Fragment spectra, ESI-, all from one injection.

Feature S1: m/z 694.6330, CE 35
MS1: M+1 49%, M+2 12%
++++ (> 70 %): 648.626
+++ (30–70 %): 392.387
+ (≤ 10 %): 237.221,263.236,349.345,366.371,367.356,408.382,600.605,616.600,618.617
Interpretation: Ion formula C43H84NO5-; adduct and structure open. Class: Sphingolipids. It comes off at 10.5 min.
Annotated peaks: 237.221: C16H29O-; 349.345: C24H45O-; 366.371: C24H48NO-; 392.387: C26H50NO-; 618.617: C41H80NO2- (C2H4O3 lost); 648.626: C42H82NO3- (CH2O2 lost)

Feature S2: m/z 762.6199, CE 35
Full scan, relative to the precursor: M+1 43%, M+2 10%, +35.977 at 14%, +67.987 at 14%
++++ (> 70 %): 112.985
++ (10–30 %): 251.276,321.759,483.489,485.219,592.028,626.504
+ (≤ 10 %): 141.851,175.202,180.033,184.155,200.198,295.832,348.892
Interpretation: Ion formula C44H85NNaO7-; adduct and structure open. This ion alone may not settle the call. It comes off at 10.5 min.
Annotated peaks: 112.985: C2H2NaO4-; 251.276: C18H35-; 626.504: C36H68NO7-

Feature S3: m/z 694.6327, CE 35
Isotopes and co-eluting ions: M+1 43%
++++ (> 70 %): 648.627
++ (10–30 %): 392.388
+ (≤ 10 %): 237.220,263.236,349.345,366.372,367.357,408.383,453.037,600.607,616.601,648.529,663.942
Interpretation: Ion formula C43H84NO5-; adduct and structure open. It comes off at 10.6 min.
Annotated peaks: 349.345: C24H45O-; 366.372: C24H48NO-; 392.388: C26H50NO-; 408.383: C26H50NO2-; 616.601: C41H78NO2- (C2H6O3 lost); 648.627: C42H82NO3- (CH2O2 lost)

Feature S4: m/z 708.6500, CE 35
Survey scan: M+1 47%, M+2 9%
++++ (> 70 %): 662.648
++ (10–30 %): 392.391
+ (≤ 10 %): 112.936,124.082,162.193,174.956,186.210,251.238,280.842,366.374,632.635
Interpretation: Ion formula C44H86NO5-; adduct and structure open. It comes off at 10.6 min.
Annotated peaks: 366.374: C24H48NO-; 392.391: C26H50NO-; 632.635: C42H82NO2- (C2H4O3 lost); 662.648: C43H84NO3- (CH2O2 lost)

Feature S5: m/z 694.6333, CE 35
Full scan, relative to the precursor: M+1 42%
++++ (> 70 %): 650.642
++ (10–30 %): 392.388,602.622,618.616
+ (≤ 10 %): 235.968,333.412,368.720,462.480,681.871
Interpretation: Ion formula C43H84NO5-; adduct and structure open. It comes off at 10.6 min.
Annotated peaks: 392.388: C26H50NO-; 602.622: C41H80NO- (C2H4O4 lost); 618.616: C41H80NO2- (C2H4O3 lost); 650.642: C42H84NO3- (CO2 lost)

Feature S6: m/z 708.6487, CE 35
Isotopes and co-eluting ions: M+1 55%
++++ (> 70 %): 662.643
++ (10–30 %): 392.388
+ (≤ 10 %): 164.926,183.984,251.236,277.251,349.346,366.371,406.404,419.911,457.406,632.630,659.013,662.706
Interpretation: Ion formula C44H86NO5-; adduct and structure open. It comes off at 10.7 min.
Annotated peaks: 251.236: C17H31O-; 349.346: C24H45O-; 392.388: C26H50NO-; 406.404: C27H52NO-; 632.630: C42H82NO2- (C2H4O3 lost); 662.643: C43H84NO3- (CH2O2 lost)

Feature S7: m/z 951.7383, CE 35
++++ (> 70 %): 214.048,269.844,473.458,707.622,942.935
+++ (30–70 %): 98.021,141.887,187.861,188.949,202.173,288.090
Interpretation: Unknown. It comes off at 10.7 min.

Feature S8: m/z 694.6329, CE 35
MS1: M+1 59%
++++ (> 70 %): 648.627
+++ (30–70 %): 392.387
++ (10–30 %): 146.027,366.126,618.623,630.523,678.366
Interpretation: Ion formula C43H84NO5-; adduct and structure open. It comes off at 10.7 min.
Annotated peaks: 392.387: C26H50NO-; 618.623: C41H80NO2- (C2H4O3 lost); 648.627: C42H82NO3- (CH2O2 lost)

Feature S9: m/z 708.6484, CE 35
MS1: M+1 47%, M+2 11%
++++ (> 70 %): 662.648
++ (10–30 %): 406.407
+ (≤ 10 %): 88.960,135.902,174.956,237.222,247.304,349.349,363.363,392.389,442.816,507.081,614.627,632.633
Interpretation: Ion formula C44H86NO5-; adduct and structure open. It comes off at 10.7 min.
Annotated peaks: 363.363: C25H47O-; 392.389: C26H50NO-; 406.407: C27H52NO-; 614.627: C42H80NO- (C2H6O4 lost); 632.633: C42H82NO2- (C2H4O3 lost); 662.648: C43H84NO3- (CH2O2 lost)

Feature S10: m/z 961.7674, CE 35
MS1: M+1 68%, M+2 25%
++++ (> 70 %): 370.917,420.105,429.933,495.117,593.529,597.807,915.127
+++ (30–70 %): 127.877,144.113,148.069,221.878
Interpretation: Unassigned. It comes off at 10.8 min.

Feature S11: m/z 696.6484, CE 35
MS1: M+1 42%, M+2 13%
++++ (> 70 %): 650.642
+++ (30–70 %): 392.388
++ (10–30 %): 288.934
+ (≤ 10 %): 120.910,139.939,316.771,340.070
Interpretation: Ion formula C43H86NO5-; adduct and structure open. Class: Sphingolipids. It comes off at 10.8 min.
Annotated peaks: 392.388: C26H50NO-; 650.642: C42H84NO3- (CH2O2 lost)

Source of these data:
Mass spectrometer: Obitrap ID-X Tribrid
Study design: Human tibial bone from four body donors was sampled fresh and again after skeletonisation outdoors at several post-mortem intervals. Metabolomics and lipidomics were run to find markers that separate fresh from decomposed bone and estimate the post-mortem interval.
Run type: pooled QC
Method: HILIC, negative ESI, metabolomics
Sample metadata: material: Bone
Study: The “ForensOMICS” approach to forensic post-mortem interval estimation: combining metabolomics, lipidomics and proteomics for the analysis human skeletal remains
